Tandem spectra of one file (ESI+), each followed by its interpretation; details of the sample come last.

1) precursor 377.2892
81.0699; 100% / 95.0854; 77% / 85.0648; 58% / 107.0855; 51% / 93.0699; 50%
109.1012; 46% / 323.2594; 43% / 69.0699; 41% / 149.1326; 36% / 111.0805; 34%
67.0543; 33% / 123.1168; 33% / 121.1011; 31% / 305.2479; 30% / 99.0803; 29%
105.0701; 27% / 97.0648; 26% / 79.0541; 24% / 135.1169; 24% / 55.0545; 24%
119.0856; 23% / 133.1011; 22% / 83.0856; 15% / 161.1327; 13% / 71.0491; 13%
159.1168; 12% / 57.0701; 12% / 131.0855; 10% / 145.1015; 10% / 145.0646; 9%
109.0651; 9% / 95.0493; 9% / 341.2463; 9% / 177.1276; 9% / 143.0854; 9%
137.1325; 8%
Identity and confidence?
The ion is C20H41O6+. RT = 5.2 min.
Peak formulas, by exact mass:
  55.0545 = C4H7+
  57.0701 = C4H9+
  67.0543 = C5H7+
  69.0699 = C5H9+
  71.0491 = C4H7O+
  79.0541 = C6H7+
  81.0699 = C6H9+
  83.0856 = C6H11+
  85.0648 = C5H9O+
  93.0699 = C7H9+
  95.0493 = C6H7O+
  95.0854 = C7H11+
  97.0648 = C6H9O+
  99.0803 = C6H11O+
  105.0701 = C8H9+
  107.0855 = C8H11+
  109.0651 = C7H9O+
  109.1012 = C8H13+
  111.0805 = C7H11O+
  119.0856 = C9H11+
  123.1168 = C9H15+
  131.0855 = C10H11+
  133.1011 = C10H13+
  135.1169 = C10H15+
  137.1325 = C10H17+
  143.0854 = C11H11+
  145.0646 = C10H9O+
  145.1015 = C11H13+
  149.1326 = C11H17+
  159.1168 = C12H15+
  161.1327 = C12H17+
  177.1276 = C12H17O+
  305.2479 = C20H33O2+ (H8O4 lost)

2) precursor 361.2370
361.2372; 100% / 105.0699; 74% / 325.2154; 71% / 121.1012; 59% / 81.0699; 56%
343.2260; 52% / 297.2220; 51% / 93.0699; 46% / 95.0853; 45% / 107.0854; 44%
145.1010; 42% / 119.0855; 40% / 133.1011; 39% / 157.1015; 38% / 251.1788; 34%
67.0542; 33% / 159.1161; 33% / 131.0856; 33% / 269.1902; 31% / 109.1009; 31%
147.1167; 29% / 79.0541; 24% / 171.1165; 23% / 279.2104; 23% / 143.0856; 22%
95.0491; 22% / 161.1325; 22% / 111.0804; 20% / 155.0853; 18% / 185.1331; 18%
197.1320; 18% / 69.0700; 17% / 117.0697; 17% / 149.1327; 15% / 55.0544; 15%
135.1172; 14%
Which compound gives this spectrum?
The ion is C22H33O4+. RT = 5.3 min.
Peak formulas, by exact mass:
  55.0544 = C4H7+
  67.0542 = C5H7+
  69.0700 = C5H9+
  79.0541 = C6H7+
  81.0699 = C6H9+
  93.0699 = C7H9+
  95.0491 = C6H7O+
  95.0853 = C7H11+
  105.0699 = C8H9+
  107.0854 = C8H11+
  109.1009 = C8H13+
  111.0804 = C7H11O+
  117.0697 = C9H9+
  119.0855 = C9H11+
  131.0856 = C10H11+
  133.1011 = C10H13+
  135.1172 = C10H15+
  143.0856 = C11H11+
  145.1010 = C11H13+
  147.1167 = C11H15+
  149.1327 = C11H17+
  155.0853 = C12H11+
  157.1015 = C12H13+
  159.1161 = C12H15+
  161.1325 = C12H17+
  171.1165 = C13H15+
  185.1331 = C14H17+
  197.1320 = C15H17+
  251.1788 = C19H23+
  269.1902 = C19H25O+ (C3H8O3 lost)
  279.2104 = C21H27+ (CH6O4 lost)
  297.2220 = C21H29O+ (CH2O2 + H2O lost)
  325.2154 = C22H29O2+ (2 H2O lost)
  343.2260 = C22H31O3+ (H2O lost)
  361.2372 = precursor

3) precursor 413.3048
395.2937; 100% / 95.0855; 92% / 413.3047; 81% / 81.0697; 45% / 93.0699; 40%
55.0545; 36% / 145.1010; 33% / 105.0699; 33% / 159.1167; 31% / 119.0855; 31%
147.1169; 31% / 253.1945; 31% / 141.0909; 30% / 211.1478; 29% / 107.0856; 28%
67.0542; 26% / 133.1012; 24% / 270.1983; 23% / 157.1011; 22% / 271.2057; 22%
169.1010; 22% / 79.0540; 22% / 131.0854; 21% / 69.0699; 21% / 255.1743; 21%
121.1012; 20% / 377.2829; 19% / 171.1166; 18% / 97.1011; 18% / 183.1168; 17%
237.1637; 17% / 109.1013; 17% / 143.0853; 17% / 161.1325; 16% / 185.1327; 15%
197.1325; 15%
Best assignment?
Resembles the [M+H-H2O]+ spectrum of 9-acetyl-17-hydroxy-10,14-dimethyl-20-oxahexacyclo[11.9.0.0<2,10>.0<4,9>.0<14, 19>.0<19,21>]docosane (CC(=O)C12CCCCC1CC1C3CC4OC45CC(O)CCC5(C)C3CCC12C, m/z 369.2788); the precursor differs by +C2H4O. That gives C27H41O3+. The formula is firmer than the structure. RT = 5.3 min.
Peak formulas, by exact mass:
  67.0542 = C5H7+
  79.0540 = C6H7+
  81.0697 = C6H9+
  93.0699 = C7H9+
  95.0855 = C7H11+
  105.0699 = C8H9+
  107.0856 = C8H11+
  109.1013 = C8H13+
  119.0855 = C9H11+
  131.0854 = C10H11+
  133.1012 = C10H13+
  143.0853 = C11H11+
  145.1010 = C11H13+
  147.1169 = C11H15+
  157.1011 = C12H13+
  159.1167 = C12H15+
  161.1325 = C12H17+
  169.1010 = C13H13+
  171.1166 = C13H15+
  183.1168 = C14H15+
  185.1327 = C14H17+
  197.1325 = C15H17+
  211.1478 = C16H19+
  255.1743 = C18H23O+
  271.2057 = C19H27O+
  377.2829 = C27H37O+ (2 H2O lost)
  395.2937 = C27H39O2+ (H2O lost)
  413.3047 = precursor

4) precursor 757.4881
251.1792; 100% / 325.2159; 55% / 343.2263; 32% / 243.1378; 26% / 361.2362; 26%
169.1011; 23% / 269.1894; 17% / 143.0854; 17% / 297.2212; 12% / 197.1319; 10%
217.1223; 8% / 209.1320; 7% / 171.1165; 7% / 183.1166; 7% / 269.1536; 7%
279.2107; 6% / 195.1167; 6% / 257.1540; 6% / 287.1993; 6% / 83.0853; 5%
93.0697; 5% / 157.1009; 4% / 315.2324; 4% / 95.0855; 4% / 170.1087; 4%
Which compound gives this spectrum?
The ion is C44H69O10+. Class: Steroids and steroid derivatives. RT = 5.3 min.
Ranked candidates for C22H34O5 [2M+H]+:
  CC(C(=O)O)C1CCC2C3C(O)CC4CC(O)CCC4(C)C3CC(=O)C12C (0.14)
  CC(C(=O)O)C1CCC2C3C(=O)CC4CC(O)CCC4(C)C3C(O)CC12C (0.03)
  not listed (0.83)
Peak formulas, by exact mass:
  83.0853 = C6H11+
  93.0697 = C7H9+
  95.0855 = C7H11+
  143.0854 = C11H11+
  157.1009 = C12H13+
  169.1011 = C13H13+
  171.1165 = C13H15+
  183.1166 = C14H15+
  195.1167 = C15H15+
  197.1319 = C15H17+
  209.1320 = C16H17+
  217.1223 = C14H17O2+
  243.1378 = C16H19O2+
  251.1792 = C19H23+
  257.1540 = C17H21O2+
  269.1536 = C18H21O2+
  269.1894 = C19H25O+
  279.2107 = C21H27+
  287.1993 = C19H27O2+
  297.2212 = C21H29O+
  315.2324 = C21H31O2+
  325.2159 = C22H29O2+
  343.2263 = C22H31O3+
  361.2362 = C22H33O4+

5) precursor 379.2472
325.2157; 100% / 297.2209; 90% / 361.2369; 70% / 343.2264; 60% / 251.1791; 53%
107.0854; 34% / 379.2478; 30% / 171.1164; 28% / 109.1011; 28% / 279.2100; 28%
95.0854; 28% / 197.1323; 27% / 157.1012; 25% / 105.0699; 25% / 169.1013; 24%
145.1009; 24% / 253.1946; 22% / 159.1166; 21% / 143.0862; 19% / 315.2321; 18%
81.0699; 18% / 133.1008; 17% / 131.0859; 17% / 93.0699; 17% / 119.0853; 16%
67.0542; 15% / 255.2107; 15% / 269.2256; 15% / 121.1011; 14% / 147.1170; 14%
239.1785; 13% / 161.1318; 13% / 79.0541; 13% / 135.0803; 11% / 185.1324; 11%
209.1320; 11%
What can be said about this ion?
C22H35O5+; most likely C22H34O5 as [M+H]+. No structure assigned. RT = 5.4 min.
Ranked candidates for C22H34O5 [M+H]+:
  CC(C(=O)O)C1CCC2C3C(O)CC4CC(O)CCC4(C)C3CC(=O)C12C (0.04)
  CC(C(=O)O)C1CCC2C3C(=O)CC4CC(O)CCC4(C)C3C(O)CC12C (0.04)
  CC(O)C1CCC2C3=C(C(O)CC21C)C1(C)CCC(O)C(C(=O)O)C1CC3 (0.03)
  not listed (0.89)
Peak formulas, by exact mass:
  67.0542 = C5H7+
  79.0541 = C6H7+
  81.0699 = C6H9+
  93.0699 = C7H9+
  95.0854 = C7H11+
  105.0699 = C8H9+
  107.0854 = C8H11+
  109.1011 = C8H13+
  119.0853 = C9H11+
  131.0859 = C10H11+
  133.1008 = C10H13+
  135.0803 = C9H11O+
  143.0862 = C11H11+
  145.1009 = C11H13+
  147.1170 = C11H15+
  157.1012 = C12H13+
  159.1166 = C12H15+
  161.1318 = C12H17+
  169.1013 = C13H13+
  171.1164 = C13H15+
  185.1324 = C14H17+
  197.1323 = C15H17+
  251.1791 = C19H23+
  253.1946 = C19H25+
  255.2107 = C19H27+
  269.2256 = C20H29+
  279.2100 = C21H27+
  297.2209 = C21H29O+ (CH6O4 lost)
  315.2321 = C21H31O2+ (CH2O2 + H2O lost)
  325.2157 = C22H29O2+ (3 H2O lost)
  343.2264 = C22H31O3+ (2 H2O lost)
  361.2369 = C22H33O4+ (H2O lost)
  379.2478 = precursor

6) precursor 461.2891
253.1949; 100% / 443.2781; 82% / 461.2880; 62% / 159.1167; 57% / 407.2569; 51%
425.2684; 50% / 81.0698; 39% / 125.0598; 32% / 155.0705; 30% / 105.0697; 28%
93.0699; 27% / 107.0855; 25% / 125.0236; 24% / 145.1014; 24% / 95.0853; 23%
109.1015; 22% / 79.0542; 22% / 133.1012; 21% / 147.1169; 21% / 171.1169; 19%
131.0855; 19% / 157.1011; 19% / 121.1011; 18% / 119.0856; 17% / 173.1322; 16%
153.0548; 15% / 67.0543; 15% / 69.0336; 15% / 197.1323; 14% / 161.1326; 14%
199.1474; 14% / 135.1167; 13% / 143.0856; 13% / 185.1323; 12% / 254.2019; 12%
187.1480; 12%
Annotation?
The ion is C27H41O6+. Class: Steroids and steroid derivatives. RT = 5.5 min.
Peak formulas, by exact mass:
  67.0543 = C5H7+
  69.0336 = C4H5O+
  79.0542 = C6H7+
  81.0698 = C6H9+
  93.0699 = C7H9+
  95.0853 = C7H11+
  105.0697 = C8H9+
  107.0855 = C8H11+
  109.1015 = C8H13+
  119.0856 = C9H11+
  125.0236 = C6H5O3+
  125.0598 = C7H9O2+
  131.0855 = C10H11+
  133.1012 = C10H13+
  135.1167 = C10H15+
  143.0856 = C11H11+
  145.1014 = C11H13+
  147.1169 = C11H15+
  153.0548 = C8H9O3+
  155.0705 = C8H11O3+
  157.1011 = C12H13+
  159.1167 = C12H15+
  161.1326 = C12H17+
  171.1169 = C13H15+
  173.1322 = C13H17+
  185.1323 = C14H17+
  187.1480 = C14H19+
  197.1323 = C15H17+
  199.1474 = C15H19+
  253.1949 = C19H25+
  254.2019 = C19H26+•
  407.2569 = C27H35O3+ (3 H2O lost)
  425.2684 = C27H37O4+ (2 H2O lost)
  443.2781 = C27H39O5+ (H2O lost)
  461.2880 = precursor

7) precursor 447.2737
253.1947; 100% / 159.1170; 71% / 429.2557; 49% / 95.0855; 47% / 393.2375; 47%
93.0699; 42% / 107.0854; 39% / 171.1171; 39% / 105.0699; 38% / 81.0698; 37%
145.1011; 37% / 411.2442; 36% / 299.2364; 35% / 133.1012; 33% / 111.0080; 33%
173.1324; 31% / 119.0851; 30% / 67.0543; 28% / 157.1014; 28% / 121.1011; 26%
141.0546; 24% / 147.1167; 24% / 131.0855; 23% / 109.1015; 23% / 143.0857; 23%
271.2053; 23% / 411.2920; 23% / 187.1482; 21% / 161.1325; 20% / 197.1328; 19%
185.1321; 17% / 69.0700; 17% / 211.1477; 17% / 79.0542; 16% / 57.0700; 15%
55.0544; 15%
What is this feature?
The ion is C26H39O6+. Class: Steroids and steroid derivatives. RT = 5.5 min.
Peak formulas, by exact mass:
  55.0544 = C4H7+
  57.0700 = C4H9+
  67.0543 = C5H7+
  69.0700 = C5H9+
  79.0542 = C6H7+
  81.0698 = C6H9+
  93.0699 = C7H9+
  95.0855 = C7H11+
  105.0699 = C8H9+
  107.0854 = C8H11+
  109.1015 = C8H13+
  111.0080 = C5H3O3+
  119.0851 = C9H11+
  131.0855 = C10H11+
  133.1012 = C10H13+
  141.0546 = C7H9O3+
  143.0857 = C11H11+
  145.1011 = C11H13+
  147.1167 = C11H15+
  157.1014 = C12H13+
  159.1170 = C12H15+
  161.1325 = C12H17+
  171.1171 = C13H15+
  173.1324 = C13H17+
  185.1321 = C14H17+
  187.1482 = C14H19+
  197.1328 = C15H17+
  211.1477 = C16H19+
  253.1947 = C19H25+
  271.2053 = C19H27O+
  299.2364 = C21H31O+

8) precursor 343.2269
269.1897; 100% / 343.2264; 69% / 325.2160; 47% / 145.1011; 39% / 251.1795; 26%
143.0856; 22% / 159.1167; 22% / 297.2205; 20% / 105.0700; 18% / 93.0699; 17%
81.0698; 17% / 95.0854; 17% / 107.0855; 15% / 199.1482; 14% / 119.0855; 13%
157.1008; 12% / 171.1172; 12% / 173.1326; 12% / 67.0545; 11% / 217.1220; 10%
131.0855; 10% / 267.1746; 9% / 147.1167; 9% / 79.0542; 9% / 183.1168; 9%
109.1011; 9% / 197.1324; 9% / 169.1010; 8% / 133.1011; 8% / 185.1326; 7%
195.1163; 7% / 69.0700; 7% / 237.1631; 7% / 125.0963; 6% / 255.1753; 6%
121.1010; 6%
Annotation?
The ion is C22H31O3+. RT = 5.6 min.
Peak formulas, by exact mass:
  67.0545 = C5H7+
  69.0700 = C5H9+
  79.0542 = C6H7+
  81.0698 = C6H9+
  93.0699 = C7H9+
  95.0854 = C7H11+
  105.0700 = C8H9+
  107.0855 = C8H11+
  109.1011 = C8H13+
  119.0855 = C9H11+
  125.0963 = C8H13O+
  131.0855 = C10H11+
  133.1011 = C10H13+
  143.0856 = C11H11+
  145.1011 = C11H13+
  147.1167 = C11H15+
  157.1008 = C12H13+
  159.1167 = C12H15+
  169.1010 = C13H13+
  171.1172 = C13H15+
  173.1326 = C13H17+
  183.1168 = C14H15+
  185.1326 = C14H17+
  195.1163 = C15H15+
  197.1324 = C15H17+
  199.1482 = C15H19+
  217.1220 = C14H17O2+
  237.1631 = C18H21+
  251.1795 = C19H23+ (C3H8O3 lost)
  267.1746 = C19H23O+ (C3H8O2 lost)
  269.1897 = C19H25O+ (C3H6O2 lost)
  297.2205 = C21H29O+ (CH2O2 lost)
  325.2160 = C22H29O2+ (H2O lost)
  343.2264 = precursor

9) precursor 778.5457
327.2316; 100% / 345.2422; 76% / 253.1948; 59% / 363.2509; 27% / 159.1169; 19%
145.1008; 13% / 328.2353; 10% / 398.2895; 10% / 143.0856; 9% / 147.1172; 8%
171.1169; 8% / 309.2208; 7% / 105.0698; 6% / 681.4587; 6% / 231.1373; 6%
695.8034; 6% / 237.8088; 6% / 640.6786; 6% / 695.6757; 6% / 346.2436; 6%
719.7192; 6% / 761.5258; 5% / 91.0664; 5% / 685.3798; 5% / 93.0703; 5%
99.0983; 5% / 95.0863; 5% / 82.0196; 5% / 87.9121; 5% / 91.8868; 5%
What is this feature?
C44H76NO10+; most likely C22H36O5 as [2M+NH4]+. No structure assigned. Class: Steroids and steroid derivatives. This ion alone may not settle the call. RT = 5.7 min.
Peak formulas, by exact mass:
  93.0703 = C7H9+
  95.0863 = C7H11+
  105.0698 = C8H9+
  143.0856 = C11H11+
  145.1008 = C11H13+
  147.1172 = C11H15+
  159.1169 = C12H15+
  171.1169 = C13H15+
  231.1373 = C15H19O2+
  253.1948 = C19H25+
  309.2208 = C22H29O+
  327.2316 = C22H31O2+
  345.2422 = C22H33O3+
  398.2895 = C22H40NO5+
  681.4587 = C38H65O10+ (C6H11N lost)

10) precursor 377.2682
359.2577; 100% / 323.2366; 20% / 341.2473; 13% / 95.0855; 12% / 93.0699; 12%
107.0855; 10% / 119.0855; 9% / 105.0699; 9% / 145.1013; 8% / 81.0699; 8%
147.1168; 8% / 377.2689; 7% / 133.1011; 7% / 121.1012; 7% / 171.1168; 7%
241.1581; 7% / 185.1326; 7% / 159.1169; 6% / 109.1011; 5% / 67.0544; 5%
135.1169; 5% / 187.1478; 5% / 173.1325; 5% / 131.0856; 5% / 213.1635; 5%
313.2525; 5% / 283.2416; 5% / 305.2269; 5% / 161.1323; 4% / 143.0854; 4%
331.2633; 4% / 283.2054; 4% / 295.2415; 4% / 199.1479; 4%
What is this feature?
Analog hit: aphidicolin | CC1(CO)C(O)CCC2(C)C1CCC1CC3CC12CCC3(O)CO | [M+H-H2O]+ | delta +56.0262 | +C3H4O. That gives C23H37O4+. The link is tentative. RT = 6.1 min.
Peak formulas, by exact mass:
  67.0544 = C5H7+
  81.0699 = C6H9+
  93.0699 = C7H9+
  95.0855 = C7H11+
  105.0699 = C8H9+
  107.0855 = C8H11+
  109.1011 = C8H13+
  119.0855 = C9H11+
  131.0856 = C10H11+
  133.1011 = C10H13+
  135.1169 = C10H15+
  143.0854 = C11H11+
  145.1013 = C11H13+
  147.1168 = C11H15+
  159.1169 = C12H15+
  161.1323 = C12H17+
  171.1168 = C13H15+
  173.1325 = C13H17+
  185.1326 = C14H17+
  187.1478 = C14H19+
  199.1479 = C15H19+
  283.2054 = C20H27O+ (C3H10O3 lost)
  313.2525 = C22H33O+ (CH2O2 + H2O lost)
  323.2366 = C23H31O+ (3 H2O lost)
  341.2473 = C23H33O2+ (2 H2O lost)
  359.2577 = C23H35O3+ (H2O lost)
  377.2689 = precursor

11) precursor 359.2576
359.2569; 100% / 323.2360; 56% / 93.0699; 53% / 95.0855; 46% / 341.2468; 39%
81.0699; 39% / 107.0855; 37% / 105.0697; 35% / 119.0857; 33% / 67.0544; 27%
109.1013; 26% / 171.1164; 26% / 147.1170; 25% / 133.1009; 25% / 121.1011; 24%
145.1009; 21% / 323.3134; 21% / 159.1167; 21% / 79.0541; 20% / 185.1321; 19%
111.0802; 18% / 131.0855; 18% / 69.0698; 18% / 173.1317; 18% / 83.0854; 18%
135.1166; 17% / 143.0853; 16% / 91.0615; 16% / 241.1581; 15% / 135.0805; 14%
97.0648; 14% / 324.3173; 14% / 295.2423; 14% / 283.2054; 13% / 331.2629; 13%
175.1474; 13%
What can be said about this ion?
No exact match. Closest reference: Deoxycholic acid, CC(CCC(=O)O)C1CCC2C3CCC4CC(O)CCC4(C)C3CC(O)C12C ([M+H-H2O]+ 375.2894), shifted by -16.0313 (-CH4). That gives C23H35O3+. The link is tentative. May be an in-source fragment of scan 10. RT = 6.2 min.
Peak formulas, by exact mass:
  67.0544 = C5H7+
  69.0698 = C5H9+
  79.0541 = C6H7+
  81.0699 = C6H9+
  83.0854 = C6H11+
  93.0699 = C7H9+
  95.0855 = C7H11+
  105.0697 = C8H9+
  107.0855 = C8H11+
  109.1013 = C8H13+
  119.0857 = C9H11+
  131.0855 = C10H11+
  133.1009 = C10H13+
  135.1166 = C10H15+
  143.0853 = C11H11+
  145.1009 = C11H13+
  147.1170 = C11H15+
  159.1167 = C12H15+
  171.1164 = C13H15+
  173.1317 = C13H17+
  175.1474 = C13H19+
  185.1321 = C14H17+
  295.2423 = C22H31+ (CH2O2 + H2O lost)
  323.2360 = C23H31O+ (2 H2O lost)
  341.2468 = C23H33O2+ (H2O lost)
  359.2569 = precursor

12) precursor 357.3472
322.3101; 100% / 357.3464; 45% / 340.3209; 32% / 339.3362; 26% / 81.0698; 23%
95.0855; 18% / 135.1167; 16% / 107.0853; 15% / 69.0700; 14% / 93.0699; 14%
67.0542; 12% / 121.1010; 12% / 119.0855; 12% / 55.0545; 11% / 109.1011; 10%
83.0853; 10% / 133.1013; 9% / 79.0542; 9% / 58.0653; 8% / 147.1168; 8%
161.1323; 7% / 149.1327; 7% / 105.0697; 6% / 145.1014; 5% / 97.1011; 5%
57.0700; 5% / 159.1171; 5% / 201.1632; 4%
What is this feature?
C21H45N2O2+; most likely C21H44N2O2 as [M+H]+. No structure assigned. RT = 6.2 min.
Ranked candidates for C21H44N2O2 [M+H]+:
  N-(3-aminopropyl)-12-hydroxyoctadecanamide, CCCCCCC(O)CCCCCCCCCCC(=O)NCCCN (0.45)
  CCCCCCCCC(O)CCCCCCCCC(=O)NCCCN (in silico) (0.04)
  not listed (0.51)
Peak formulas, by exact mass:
  55.0545 = C4H7+
  57.0700 = C4H9+
  58.0653 = C3H8N+
  67.0542 = C5H7+
  69.0700 = C5H9+
  79.0542 = C6H7+
  81.0698 = C6H9+
  83.0853 = C6H11+
  93.0699 = C7H9+
  95.0855 = C7H11+
  97.1011 = C7H13+
  105.0697 = C8H9+
  107.0853 = C8H11+
  109.1011 = C8H13+
  119.0855 = C9H11+
  133.1013 = C10H13+
  135.1167 = C10H15+
  145.1014 = C11H13+
  147.1168 = C11H15+
  149.1327 = C11H17+
  159.1171 = C12H15+
  161.1323 = C12H17+
  322.3101 = C21H40NO+ (H2O + NH3 lost)
  339.3362 = C21H43N2O+ (H2O lost)
  340.3209 = C21H42NO2+ (NH3 lost)
  357.3464 = precursor

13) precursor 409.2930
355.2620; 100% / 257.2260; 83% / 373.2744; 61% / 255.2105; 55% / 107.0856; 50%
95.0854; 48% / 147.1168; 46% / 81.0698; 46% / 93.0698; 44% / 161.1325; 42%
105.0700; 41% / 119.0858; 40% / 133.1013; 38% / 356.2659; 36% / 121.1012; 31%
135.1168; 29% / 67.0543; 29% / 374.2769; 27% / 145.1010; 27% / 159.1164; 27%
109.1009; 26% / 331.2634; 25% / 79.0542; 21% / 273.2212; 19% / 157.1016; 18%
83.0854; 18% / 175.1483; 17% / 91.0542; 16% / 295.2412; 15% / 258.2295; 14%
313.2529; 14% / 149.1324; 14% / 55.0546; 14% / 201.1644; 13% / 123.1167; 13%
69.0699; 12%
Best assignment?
C24H41O5+; most likely C24H40O5 as [M+H]+. No structure assigned. Class: Steroids and steroid derivatives. RT = 6.2 min.
Peak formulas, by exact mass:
  55.0546 = C4H7+
  67.0543 = C5H7+
  69.0699 = C5H9+
  79.0542 = C6H7+
  81.0698 = C6H9+
  83.0854 = C6H11+
  91.0542 = C7H7+
  93.0698 = C7H9+
  95.0854 = C7H11+
  105.0700 = C8H9+
  107.0856 = C8H11+
  109.1009 = C8H13+
  119.0858 = C9H11+
  123.1167 = C9H15+
  133.1013 = C10H13+
  135.1168 = C10H15+
  145.1010 = C11H13+
  147.1168 = C11H15+
  149.1324 = C11H17+
  157.1016 = C12H13+
  159.1164 = C12H15+
  161.1325 = C12H17+
  175.1483 = C13H19+
  201.1644 = C15H21+
  257.2260 = C19H29+
  273.2212 = C19H29O+
  295.2412 = C22H31+
  313.2529 = C22H33O+ (C2H8O4 lost)
  331.2634 = C22H35O2+ (C2H6O3 lost)
  355.2620 = C24H35O2+ (3 H2O lost)
  373.2744 = C24H37O3+ (2 H2O lost)

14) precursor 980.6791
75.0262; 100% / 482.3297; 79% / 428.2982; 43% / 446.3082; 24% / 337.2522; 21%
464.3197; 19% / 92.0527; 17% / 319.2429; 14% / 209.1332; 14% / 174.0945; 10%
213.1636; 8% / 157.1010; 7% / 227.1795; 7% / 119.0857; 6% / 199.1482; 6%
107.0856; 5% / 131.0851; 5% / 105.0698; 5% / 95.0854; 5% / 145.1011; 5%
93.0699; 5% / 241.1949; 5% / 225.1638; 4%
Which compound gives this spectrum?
C54H98N3O8S2+; most likely C27H47NO4S as [2M+NH4]+. No structure assigned. This ion alone may not settle the call. RT = 6.3 min.
Peak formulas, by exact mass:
  75.0262 = C3H7S+
  92.0527 = C3H10NS+
  93.0699 = C7H9+
  95.0854 = C7H11+
  105.0698 = C8H9+
  107.0856 = C8H11+
  119.0857 = C9H11+
  131.0851 = C10H11+
  145.1011 = C11H13+
  157.1010 = C12H13+
  174.0945 = C8H16NOS+
  199.1482 = C15H19+
  209.1332 = C16H17+
  213.1636 = C16H21+
  225.1638 = C17H21+
  227.1795 = C17H23+
  241.1949 = C18H25+
  319.2429 = C24H31+
  446.3082 = C27H44NO2S+
  482.3297 = C27H48NO4S+

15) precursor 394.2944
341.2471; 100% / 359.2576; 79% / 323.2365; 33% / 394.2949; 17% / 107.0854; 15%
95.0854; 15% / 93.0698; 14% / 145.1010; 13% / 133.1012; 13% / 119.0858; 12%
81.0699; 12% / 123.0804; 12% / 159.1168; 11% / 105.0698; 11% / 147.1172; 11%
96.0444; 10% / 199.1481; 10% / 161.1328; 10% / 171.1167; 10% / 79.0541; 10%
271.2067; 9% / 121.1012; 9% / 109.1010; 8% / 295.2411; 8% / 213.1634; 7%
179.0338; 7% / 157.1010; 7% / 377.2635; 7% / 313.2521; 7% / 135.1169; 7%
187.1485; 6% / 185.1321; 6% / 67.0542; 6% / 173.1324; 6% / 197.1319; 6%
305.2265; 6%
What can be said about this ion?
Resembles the [M+NH4]+ spectrum of 12-Ketolithocholic acid (CC(CCC(=O)O)C1CCC2C3CCC4CC(O)CCC4(C)C3CC(=O)C12C, m/z 408.3108); the precursor differs by -CH2. Ion C23H40NO4+, neutral C23H36O4. The formula is firmer than the structure. RT = 6.5 min.
Peak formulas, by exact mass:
  67.0542 = C5H7+
  79.0541 = C6H7+
  81.0699 = C6H9+
  93.0698 = C7H9+
  95.0854 = C7H11+
  105.0698 = C8H9+
  107.0854 = C8H11+
  109.1010 = C8H13+
  119.0858 = C9H11+
  133.1012 = C10H13+
  135.1169 = C10H15+
  145.1010 = C11H13+
  147.1172 = C11H15+
  157.1010 = C12H13+
  159.1168 = C12H15+
  161.1328 = C12H17+
  171.1167 = C13H15+
  173.1324 = C13H17+
  185.1321 = C14H17+
  187.1485 = C14H19+
  197.1319 = C15H17+
  199.1481 = C15H19+
  213.1634 = C16H21+
  295.2411 = C22H31+ (CH9NO4 lost)
  323.2365 = C23H31O+ (H9NO3 lost)
  341.2471 = C23H33O2+ (2 H2O + NH3 lost)
  359.2576 = C23H35O3+ (H2O + NH3 lost)
  394.2949 = precursor

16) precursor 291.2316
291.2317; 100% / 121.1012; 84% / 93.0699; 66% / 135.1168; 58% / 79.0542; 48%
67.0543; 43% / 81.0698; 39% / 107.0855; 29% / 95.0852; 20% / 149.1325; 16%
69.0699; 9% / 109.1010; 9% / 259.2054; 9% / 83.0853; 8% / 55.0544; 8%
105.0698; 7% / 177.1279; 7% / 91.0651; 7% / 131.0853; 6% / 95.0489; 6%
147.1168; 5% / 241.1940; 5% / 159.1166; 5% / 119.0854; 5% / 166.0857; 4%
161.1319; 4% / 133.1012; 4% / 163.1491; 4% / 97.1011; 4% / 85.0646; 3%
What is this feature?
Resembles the [M+H-H2O]+ spectrum of FA 18:3;O (m/z 277.2162); the precursor differs by +CH2. That gives C19H31O2+. Likely change: one more CH2 (methylated form or homolog). The scaffold is a hypothesis. RT = 6.8 min.
Peak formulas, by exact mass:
  55.0544 = C4H7+
  67.0543 = C5H7+
  69.0699 = C5H9+
  79.0542 = C6H7+
  81.0698 = C6H9+
  83.0853 = C6H11+
  93.0699 = C7H9+
  95.0852 = C7H11+
  97.1011 = C7H13+
  105.0698 = C8H9+
  107.0855 = C8H11+
  109.1010 = C8H13+
  119.0854 = C9H11+
  131.0853 = C10H11+
  133.1012 = C10H13+
  135.1168 = C10H15+
  147.1168 = C11H15+
  149.1325 = C11H17+
  159.1166 = C12H15+
  161.1319 = C12H17+
  291.2317 = precursor

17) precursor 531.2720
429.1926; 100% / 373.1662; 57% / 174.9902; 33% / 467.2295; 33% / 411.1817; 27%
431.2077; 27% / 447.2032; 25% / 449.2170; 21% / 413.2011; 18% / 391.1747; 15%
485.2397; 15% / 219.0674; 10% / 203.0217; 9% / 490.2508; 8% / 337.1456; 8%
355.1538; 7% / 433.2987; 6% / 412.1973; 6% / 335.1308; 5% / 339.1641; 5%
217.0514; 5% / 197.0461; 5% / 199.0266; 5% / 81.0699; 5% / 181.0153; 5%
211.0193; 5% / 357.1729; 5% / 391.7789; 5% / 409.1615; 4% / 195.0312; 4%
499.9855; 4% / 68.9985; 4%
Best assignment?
Not annotated. RT = 6.8 min

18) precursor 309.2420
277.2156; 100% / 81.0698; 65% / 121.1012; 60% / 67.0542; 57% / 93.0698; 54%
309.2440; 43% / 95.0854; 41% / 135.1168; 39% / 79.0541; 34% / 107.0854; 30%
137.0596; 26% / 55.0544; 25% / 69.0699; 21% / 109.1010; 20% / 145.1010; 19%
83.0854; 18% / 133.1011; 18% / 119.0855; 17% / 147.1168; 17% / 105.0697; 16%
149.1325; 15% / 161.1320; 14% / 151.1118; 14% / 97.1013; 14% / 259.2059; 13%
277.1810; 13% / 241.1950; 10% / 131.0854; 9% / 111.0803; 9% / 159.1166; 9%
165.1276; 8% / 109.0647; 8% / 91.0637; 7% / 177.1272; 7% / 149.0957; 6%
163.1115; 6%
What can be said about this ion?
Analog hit: FA 18:3;O | [M+H]+ | delta +14.0157 | +CH2. So [M+H]+ of C19H32O3. The scaffold is a hypothesis. RT = 6.9 min.
Peak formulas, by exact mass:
  55.0544 = C4H7+
  67.0542 = C5H7+
  69.0699 = C5H9+
  79.0541 = C6H7+
  81.0698 = C6H9+
  83.0854 = C6H11+
  93.0698 = C7H9+
  95.0854 = C7H11+
  97.1013 = C7H13+
  105.0697 = C8H9+
  107.0854 = C8H11+
  109.0647 = C7H9O+
  109.1010 = C8H13+
  111.0803 = C7H11O+
  119.0855 = C9H11+
  131.0854 = C10H11+
  133.1011 = C10H13+
  135.1168 = C10H15+
  145.1010 = C11H13+
  147.1168 = C11H15+
  149.0957 = C10H13O+
  149.1325 = C11H17+
  151.1118 = C10H15O+
  161.1320 = C12H17+
  165.1276 = C11H17O+
  259.2059 = C18H27O+ (CH6O2 lost)
  277.2156 = C18H29O2+ (CH4O lost)
  309.2440 = precursor

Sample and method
Source: Mus musculus
Mass spectrometer: Q Exactive
Preparation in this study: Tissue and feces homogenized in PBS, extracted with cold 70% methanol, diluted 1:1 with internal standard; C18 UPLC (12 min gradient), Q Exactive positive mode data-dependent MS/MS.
Extract: 70% methanol
Material: feces
Genotype: Baat knockout
Project: BAAT knockout mouse metabolome
Tags: Mouse, bile acid, BAAT
Repository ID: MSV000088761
